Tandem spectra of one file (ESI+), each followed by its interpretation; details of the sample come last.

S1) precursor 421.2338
- 69.0449	1
- 81.0448	2 "C4H5N2+"
- 81.0699	2
- 85.0649	2 "C5H9O+"
- 93.0700	2
- 97.0397	45 "C4H5N2O+"
- 98.0431	1
- 109.0649	4 "C7H9O+"
- 119.0857	2
- 121.0653	1
- 121.0757	1
- 124.0393	1
- 133.1014	1
- 137.0598	9 "C8H9O2+"
- 137.0963	1
- 161.0960	2 "C11H13O+"
- 173.0824	1
- 173.1077	1
- 205.1339	4 "C12H17N2O+"
- 213.1404	1
- 231.1496	5 "C14H19N2O+"
- 251.1392	1
- 257.1287	1
- 289.1801	1
- 307.1905	5 "C18H27O4+"
- 367.2021	2 "C22H27N2O3+"
- 385.2119	7 "C22H29N2O4+"
- 386.2162	1
- 403.2234	6 "C22H31N2O5+"
- 404.2086	2
- 421.2329	100 "C22H33N2O6+ (precursor)"
Annotation: The ion is C22H33N2O6+. (p = 0.95). Observed at 2.8 min.

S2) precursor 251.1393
- 81.0447	13 "C4H5N2+"
- 95.0604	4 "C5H7N2+"
- 100.0757	5 "C5H10NO+"
- 102.0914	3
- 107.0603	4
- 119.0604	3
- 120.0574	2
- 121.0762	2
- 123.1168	2
- 135.0553	3
- 160.1121	2
- 177.1387	3
- 187.1231	33 "C12H15N2+"
- 188.1262	2
- 189.1386	20 "C12H17N2+"
- 205.1338	6 "C12H17N2O+"
- 215.1179	100 "C13H15N2O+"
- 216.1213	7
- 233.1285	58 "C13H17N2O2+"
- 234.1319	4
- 251.1392	68 "C13H19N2O3+ (precursor)"
Annotation: Likely formula C13H18N2O3 ([M+H]+, ion C13H19N2O3+). (p = 0.82). Observed at 2.8 min.

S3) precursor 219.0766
- 82.0651	2 "C5H8N+"
- 105.0700	2 "C8H9+"
- 119.0856	1 "C9H11+"
- 121.0286	1 "C7H5O2+"
- 121.0649	1 "C8H9O+"
- 123.0807	1 "C8H11O+"
- 125.0708	2
- 131.0857	2 "C10H11+"
- 144.0657	2
- 145.0760	12 "C9H9N2+"
- 145.1008	3
- 146.0604	1 "C9H8NO+"
- 147.0553	2 "C8H7N2O+"
- 147.0917	1 "C9H11N2+"
- 150.0775	7
- 151.0740	2
- 159.0804	3
- 159.0920	3
- 159.1168	3
- 160.0755	4 "C10H10NO+"
- 163.1115	1
- 173.0714	10 "C10H9N2O+"
- 173.0957	7
- 174.0042	3
- 174.0550	10 "C10H8NO2+"
- 175.0876	2 "C10H11N2O+"
- 177.0547	3 "C10H9O3+"
- 177.0908	2
- 177.1030	1
- 191.0686	1
- 191.1060	2
- 201.0664	17 "C11H9N2O2+"
- 201.0909	1
- 201.1638	3
- 202.0504	4 "C11H8NO3+"
- 219.0771	100 "C11H11N2O3+ (precursor)"
Annotation: Likely formula C11H10N2O3 ([M+H]+, ion C11H11N2O3+). (p = 0.79). Observed at 2.9 min.

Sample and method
Organism: Alternaria
Mass spectrometer: Q Exactive
This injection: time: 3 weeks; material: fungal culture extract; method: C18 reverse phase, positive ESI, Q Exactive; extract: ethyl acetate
Dataset: Chemical and Genetic Fungal Diversity
